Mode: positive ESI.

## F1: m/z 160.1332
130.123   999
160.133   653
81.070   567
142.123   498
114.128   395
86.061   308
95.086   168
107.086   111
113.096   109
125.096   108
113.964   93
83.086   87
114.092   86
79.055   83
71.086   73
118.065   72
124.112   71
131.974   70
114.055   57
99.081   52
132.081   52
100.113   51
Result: Ion formula C8H18NO2+; adduct and structure open. Confidence 1.00. Elutes at 301 s.
Peak formulas, by exact mass: 71.086: C5H11+ (C3H7NO2 lost); 79.055: C6H7+ (C2H11NO2 lost); 81.070: C6H9+ (C2H9NO2 lost); 83.086: C6H11+ (C2H7NO2 lost); 86.061: C4H8NO+ (C4H10O lost); 95.086: C7H11+ (CH7NO2 lost); 99.081: C6H11O+ (C2H7NO lost); 100.113: C6H14N+ (C2H4O2 lost); 107.086: C8H11+ (2 H2O + NH3 lost); 113.096: C7H13O+ (CH5NO lost); 114.092: C6H12NO+ (C2H6O lost); 114.128: C7H16N+ (CH2O2 lost); 124.112: C8H14N+ (2 H2O lost); 125.096: C8H13O+ (H2O + NH3 lost); 130.123: C7H16NO+ (CH2O lost); 142.123: C8H16NO+ (H2O lost); 160.133: precursor

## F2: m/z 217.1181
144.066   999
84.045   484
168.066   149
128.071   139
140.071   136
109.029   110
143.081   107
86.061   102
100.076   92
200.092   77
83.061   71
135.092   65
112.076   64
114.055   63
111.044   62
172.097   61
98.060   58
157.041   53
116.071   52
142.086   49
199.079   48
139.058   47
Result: Ion C9H17N2O4+, likely [M+H]+ of C9H16N2O4; structure open. Confidence 0.91. Elutes at 296 s.
Possible structures for C9H16N2O4 [M+H]+ (probability): CCC(=O)NC(CCC(N)=O)C(=O)OC (in silico), p=0.08; butyrylglutamine, CCCC(=O)NC(CCC(N)=O)C(=O)O, p=0.06; other, p=0.86
Peak formulas, by exact mass: 83.061: C4H7N2+; 84.045: C4H6NO+; 86.061: C4H8NO+; 98.060: C5H8NO+; 100.076: C5H10NO+; 109.029: C6H5O2+; 111.044: C6H7O2+; 112.076: C6H10NO+; 114.055: C5H8NO2+; 116.071: C5H10NO2+; 128.071: C6H10NO2+ (C3H7NO2 lost); 135.092: C8H11N2+ (CH6O4 lost); 140.071: C7H10NO2+ (C2H7NO2 lost); 142.086: C7H12NO2+ (C2H5NO2 lost); 143.081: C6H11N2O2+ (C3H6O2 lost); 144.066: C6H10NO3+ (C3H7NO lost); 168.066: C8H10NO3+ (CH7NO lost); 172.097: C8H14NO3+ (CH3NO lost); 200.092: C9H14NO4+ (NH3 lost)

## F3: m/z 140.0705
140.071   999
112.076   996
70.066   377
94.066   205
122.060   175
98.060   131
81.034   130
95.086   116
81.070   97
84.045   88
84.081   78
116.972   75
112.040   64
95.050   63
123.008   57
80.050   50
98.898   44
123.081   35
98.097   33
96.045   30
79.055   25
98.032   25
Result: Ion formula C7H10NO2+; adduct and structure open. Confidence 0.97. Elutes at 299 s.
Peak formulas, by exact mass: 70.066: C4H8N+ (C3H2O2 lost); 80.050: C5H6N+ (C2H4O2 lost); 81.034: C5H5O+ (C2H5NO lost); 81.070: C6H9+ (CHNO2 lost); 84.045: C4H6NO+ (C3H4O lost); 84.081: C5H10N+ (C2O2 lost); 94.066: C6H8N+ (CH2O2 lost); 95.050: C6H7O+ (CH3NO lost); 98.060: C5H8NO+ (C2H2O lost); 112.040: C5H6NO2+ (C2H4 lost); 112.076: C6H10NO+ (CO lost); 122.060: C7H8NO+ (H2O lost); 140.071: precursor

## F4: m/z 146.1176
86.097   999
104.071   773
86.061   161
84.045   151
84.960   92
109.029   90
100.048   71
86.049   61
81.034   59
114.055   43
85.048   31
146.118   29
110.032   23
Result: Ion formula C7H16NO2+; adduct and structure open. Confidence 1.00. Elutes at 299 s.
Peak formulas, by exact mass: 84.045: C4H6NO+ (C3H10O lost); 86.061: C4H8NO+ (C3H8O lost); 86.097: C5H12N+ (C2H4O2 lost); 104.071: C4H10NO2+ (C3H6 lost); 146.118: precursor

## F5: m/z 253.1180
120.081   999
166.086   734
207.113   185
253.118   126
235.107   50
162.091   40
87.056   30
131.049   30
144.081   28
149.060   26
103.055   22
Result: Formula C12H16N2O4, ion [M+H]+. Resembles Ser-phe (NC(CO)C(=O)NC(Cc1ccccc1)C(=O)O) but not peak for peak; possibly an isomer. Elutes at 315 s.
Peak formulas, by exact mass: 87.056: C3H7N2O+; 120.081: C8H10N+; 131.049: C9H7O+; 144.081: C10H10N+; 149.060: C9H9O2+; 162.091: C10H12NO+ (C2H5NO3 lost); 166.086: C9H12NO2+ (C3H5NO2 lost); 207.113: C11H15N2O2+ (CH2O2 lost); 235.107: C12H15N2O3+ (H2O lost); 253.118: precursor

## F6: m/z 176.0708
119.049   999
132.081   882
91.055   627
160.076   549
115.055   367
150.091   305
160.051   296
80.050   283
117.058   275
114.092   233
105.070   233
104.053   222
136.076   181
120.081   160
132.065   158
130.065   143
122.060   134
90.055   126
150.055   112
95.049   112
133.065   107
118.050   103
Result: Ion formula C10H10NO2+; adduct and structure open. Confidence 1.00. Elutes at 310 s.
Peak formulas, by exact mass: 80.050: C5H6N+ (C5H4O2 lost); 91.055: C7H7+ (C3H3NO2 lost); 95.049: C6H7O+ (C4H3NO lost); 105.070: C8H9+ (C2HNO2 lost); 115.055: C9H7+ (CH3NO2 lost); 117.058: C8H7N+•; 119.049: C8H7O+ (C2H3NO lost); 120.081: C8H10N+ (C2O2 lost); 122.060: C7H8NO+ (C3H2O lost); 130.065: C9H8N+ (CH2O2 lost); 132.081: C9H10N+ (CO2 lost); 133.065: C9H9O+ (HNCO lost); 150.055: C8H8NO2+ (C2H2 lost); 160.051: C10H8O2+•

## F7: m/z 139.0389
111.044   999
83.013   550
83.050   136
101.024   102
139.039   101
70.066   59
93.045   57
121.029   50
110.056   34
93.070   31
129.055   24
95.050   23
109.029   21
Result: Ion formula C7H7O3+; adduct and structure open. Confidence 0.99. Elutes at 315 s.
Peak formulas, by exact mass: 83.013: C4H3O2+ (C3H4O lost); 83.050: C5H7O+ (C2O2 lost); 101.024: C4H5O3+ (C3H2 lost); 111.044: C6H7O2+ (CO lost); 121.029: C7H5O2+ (H2O lost); 139.039: precursor

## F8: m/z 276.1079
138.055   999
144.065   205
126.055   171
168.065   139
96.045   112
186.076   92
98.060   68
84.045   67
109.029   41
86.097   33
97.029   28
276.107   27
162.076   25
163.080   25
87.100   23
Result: Ion formula C11H18NO7+; adduct and structure open. Confidence 1.00. Elutes at 317 s.
Peak formulas, by exact mass: 84.045: C4H6NO+; 96.045: C5H6NO+; 98.060: C5H8NO+; 109.029: C6H5O2+; 126.055: C6H8NO2+; 138.055: C7H8NO2+; 144.065: C6H10NO3+; 168.065: C8H10NO3+; 186.076: C8H12NO4+ (C3H6O3 lost); 276.107: precursor

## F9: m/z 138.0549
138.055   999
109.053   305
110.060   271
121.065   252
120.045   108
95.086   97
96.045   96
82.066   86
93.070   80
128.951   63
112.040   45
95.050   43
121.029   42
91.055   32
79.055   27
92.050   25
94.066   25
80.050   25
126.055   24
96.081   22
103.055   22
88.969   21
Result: Ion formula C7H8NO2+; adduct and structure open. Confidence 1.00. Elutes at 310 s.
Peak formulas, by exact mass: 79.055: C6H7+ (CHNO2 lost); 80.050: C5H6N+ (C2H2O2 lost); 82.066: C5H8N+ (C2O2 lost); 92.050: C6H6N+ (CH2O2 lost); 94.066: C6H8N+ (CO2 lost); 95.050: C6H7O+ (HNCO lost); 96.045: C5H6NO+ (C2H2O lost); 109.053: C6H7NO+•; 110.060: C6H8NO+ (CO lost); 112.040: C5H6NO2+ (C2H2 lost); 120.045: C7H6NO+ (H2O lost); 121.029: C7H5O2+ (NH3 lost); 138.055: precursor

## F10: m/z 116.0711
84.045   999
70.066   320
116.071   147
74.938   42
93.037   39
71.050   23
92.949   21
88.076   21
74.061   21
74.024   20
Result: Ion C5H10NO2+, likely [M+H]+ of C5H9NO2; structure open. Confidence 0.96. Elutes at 296 s.
Peak formulas, by exact mass: 70.066: C4H8N+ (CH2O2 lost); 84.045: C4H6NO+ (CH4O lost); 116.071: precursor

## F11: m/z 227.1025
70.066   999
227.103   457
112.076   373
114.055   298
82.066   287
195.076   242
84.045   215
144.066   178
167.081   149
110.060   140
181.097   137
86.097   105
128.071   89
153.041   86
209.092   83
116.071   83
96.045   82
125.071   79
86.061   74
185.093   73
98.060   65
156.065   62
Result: Ion formula C10H15N2O4+; adduct and structure open. Confidence 0.99. Elutes at 306 s.
Peak formulas, by exact mass: 70.066: C4H8N+; 82.066: C5H8N+; 84.045: C4H6NO+; 86.061: C4H8NO+; 86.097: C5H12N+; 96.045: C5H6NO+; 98.060: C5H8NO+; 110.060: C6H8NO+; 112.076: C6H10NO+; 114.055: C5H8NO2+; 116.071: C5H10NO2+; 125.071: C6H9N2O+; 128.071: C6H10NO2+ (C4H5NO2 lost); 144.066: C6H10NO3+ (C4H5NO lost); 156.065: C7H10NO3+ (C3H5NO lost); 167.081: C8H11N2O2+ (C2H4O2 lost); 181.097: C9H13N2O2+ (CH2O2 lost); 185.093: C8H13N2O3+ (C2H2O lost); 195.076: C9H11N2O3+ (CH4O lost); 209.092: C10H13N2O3+ (H2O lost); 227.103: precursor

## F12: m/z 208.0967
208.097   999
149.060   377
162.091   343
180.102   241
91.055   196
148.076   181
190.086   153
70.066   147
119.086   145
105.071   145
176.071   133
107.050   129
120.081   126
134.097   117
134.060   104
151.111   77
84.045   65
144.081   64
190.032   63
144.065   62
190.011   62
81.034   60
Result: Ion formula C11H14NO3+; adduct and structure open. Confidence 1.00. Elutes at 321 s.
Possible structures for C11H13NO3 [M+H]+ (probability): N-acetylphenylalanine, CC(=O)NC(Cc1ccccc1)C(=O)O, p=0.16; other, p=0.84
Peak formulas, by exact mass: 70.066: C4H8N+; 81.034: C5H5O+; 84.045: C4H6NO+; 91.055: C7H7+; 105.071: C8H9+; 107.050: C7H7O+; 119.086: C9H11+ (C2H3NO3 lost); 120.081: C8H10N+ (C3H4O3 lost); 134.060: C8H8NO+ (C3H6O2 lost); 134.097: C9H12N+ (C2H2O3 lost); 144.065: C6H10NO3+ (C5H4 lost); 144.081: C10H10N+ (CH2O2 + H2O lost); 148.076: C9H10NO+ (C2H4O2 lost); 149.060: C9H9O2+ (C2H5NO lost); 162.091: C10H12NO+ (CH2O2 lost); 176.071: C10H10NO2+ (CH4O lost); 180.102: C10H14NO2+ (CO lost); 190.086: C11H12NO2+ (H2O lost); 208.097: precursor

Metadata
Acquired on: Q Exactive
Sample: extract: methanol; run type: medium control
Data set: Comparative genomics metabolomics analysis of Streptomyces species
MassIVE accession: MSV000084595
